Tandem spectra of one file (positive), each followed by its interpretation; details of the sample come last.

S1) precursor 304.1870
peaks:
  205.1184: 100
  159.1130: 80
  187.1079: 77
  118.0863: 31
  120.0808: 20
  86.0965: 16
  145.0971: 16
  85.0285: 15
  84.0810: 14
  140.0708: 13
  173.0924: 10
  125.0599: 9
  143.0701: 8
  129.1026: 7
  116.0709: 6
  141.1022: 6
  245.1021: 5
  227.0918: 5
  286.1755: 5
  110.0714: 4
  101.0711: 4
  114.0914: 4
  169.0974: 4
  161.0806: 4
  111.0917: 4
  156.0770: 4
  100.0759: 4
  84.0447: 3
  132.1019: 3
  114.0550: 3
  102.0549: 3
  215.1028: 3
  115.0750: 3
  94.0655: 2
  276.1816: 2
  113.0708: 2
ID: C13H26N3O5+; most likely C13H25N3O5 as [M+H]+. No structure assigned. (p = 1.00). Elutes at 2.6 min.
Peak assignments: 84.0810 C5H10N+; 85.0285 C4H5O2+; 86.0965 C5H12N+; 101.0711 C4H9N2O+; 110.0714 C5H8N3+; 114.0914 C6H12NO+; 116.0709 C5H10NO2+; 118.0863 C5H12NO2+; 120.0808 C8H10N+; 125.0599 C7H9O2+; 129.1026 C6H13N2O+; 140.0708 C7H10NO2+; 141.1022 C7H13N2O+; 143.0701 C7H11O3+; 145.0971 C6H13N2O2+; 159.1130 C7H15N2O2+; 169.0974 C8H13N2O2+; 173.0924 C7H13N2O3+; 187.1079 C8H15N2O3+; 205.1184 C8H17N2O4+; 286.1755 C13H24N3O4+

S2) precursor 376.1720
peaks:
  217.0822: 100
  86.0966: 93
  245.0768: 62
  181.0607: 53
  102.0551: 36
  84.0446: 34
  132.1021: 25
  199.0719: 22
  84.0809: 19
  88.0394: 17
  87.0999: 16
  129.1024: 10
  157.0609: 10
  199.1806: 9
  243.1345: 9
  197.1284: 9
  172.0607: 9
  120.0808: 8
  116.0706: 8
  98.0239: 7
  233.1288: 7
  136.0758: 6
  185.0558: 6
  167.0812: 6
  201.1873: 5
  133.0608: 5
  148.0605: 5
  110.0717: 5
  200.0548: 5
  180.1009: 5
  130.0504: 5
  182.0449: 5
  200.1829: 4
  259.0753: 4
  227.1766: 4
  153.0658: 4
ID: C15H26N3O8+; most likely C15H25N3O8 as [M+H]+. No structure assigned. Likely class: Polypeptides. (p = 0.97). Elutes at 2.7 min.
Peak assignments: 84.0446 C4H6NO+; 84.0809 C5H10N+; 86.0966 C5H12N+; 88.0394 C3H6NO2+; 98.0239 C4H4NO2+; 102.0551 C4H8NO2+; 110.0717 C5H8N3+; 116.0706 C5H10NO2+; 120.0808 C8H10N+; 129.1024 C6H13N2O+; 130.0504 C5H8NO3+; 132.1021 C6H14NO2+; 133.0608 C4H9N2O3+; 136.0758 C8H10NO+; 148.0605 C5H10NO4+; 153.0658 C7H9N2O2+; 157.0609 C6H9N2O3+; 167.0812 C8H11N2O2+; 172.0607 C7H10NO4+; 181.0607 C8H9N2O3+; 182.0449 C8H8NO4+; 185.0558 C7H9N2O4+; 197.1284 C10H17N2O2+; 199.0719 C8H11N2O4+; 199.1806 C11H23N2O+; 200.0548 C8H10NO5+; 217.0822 C8H13N2O5+; 227.1766 C12H23N2O2+; 233.1288 C13H17N2O2+; 243.1345 C11H19N2O4+; 245.0768 C9H13N2O6+
Candidates for C15H25N3O8 [M+H]+, with the chance of each: Asp-Glu-Leu, CC(C)CC(NC(=O)C(CCC(=O)O)NC(=O)C(N)CC(=O)O)C(=O)O, p=0.10; Asp-Glu-Ile, CCC(C)C(NC(=O)C(CCC(=O)O)NC(=O)C(N)CC(=O)O)C(=O)O, p=0.07; Glu-Asp-Ile, CCC(C)C(NC(=O)C(CC(=O)O)NC(=O)C(N)CCC(=O)O)C(=O)O, p=0.04; none of these, p=0.79

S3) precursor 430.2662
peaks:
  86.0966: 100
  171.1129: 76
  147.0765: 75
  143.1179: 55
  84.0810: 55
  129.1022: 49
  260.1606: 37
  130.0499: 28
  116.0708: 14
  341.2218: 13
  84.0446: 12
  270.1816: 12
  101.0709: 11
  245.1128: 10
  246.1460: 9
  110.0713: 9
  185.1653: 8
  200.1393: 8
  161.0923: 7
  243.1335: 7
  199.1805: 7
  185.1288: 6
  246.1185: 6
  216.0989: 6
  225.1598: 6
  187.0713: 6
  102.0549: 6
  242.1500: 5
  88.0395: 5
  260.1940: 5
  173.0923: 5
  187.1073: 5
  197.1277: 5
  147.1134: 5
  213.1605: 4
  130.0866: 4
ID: C19H36N5O6+; most likely C19H35N5O6 as [M+H]+. No structure assigned. (p = 0.98). Elutes at 2.7 min.
Peak assignments: 84.0446 C4H6NO+; 84.0810 C5H10N+; 86.0966 C5H12N+; 88.0395 C3H6NO2+; 101.0709 C4H9N2O+; 102.0549 C4H8NO2+; 110.0713 C5H8N3+; 116.0708 C5H10NO2+; 129.1022 C6H13N2O+; 130.0499 C5H8NO3+; 130.0866 C6H12NO2+; 143.1179 C7H15N2O+; 147.0765 C5H11N2O3+; 147.1134 C6H15N2O2+; 161.0923 C6H13N2O3+; 171.1129 C8H15N2O2+; 173.0923 C7H13N2O3+; 185.1288 C9H17N2O2+; 185.1653 C10H21N2O+; 187.0713 C7H11N2O4+; 187.1073 C8H15N2O3+; 197.1277 C10H17N2O2+; 199.1805 C11H23N2O+; 200.1393 C9H18N3O2+; 213.1605 C11H21N2O2+; 216.0989 C8H14N3O4+; 225.1598 C12H21N2O2+; 242.1500 C11H20N3O3+; 243.1335 C11H19N2O4+; 245.1128 C10H17N2O5+; 260.1606 C11H22N3O4+; 270.1816 C13H24N3O3+; 341.2218 C19H27N5O+•

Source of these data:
Species named by the depositors: Coral
MS platform: Q Exactive
Title: Coral Organelles
Keywords: Coral, non-targted metabolomics
MassIVE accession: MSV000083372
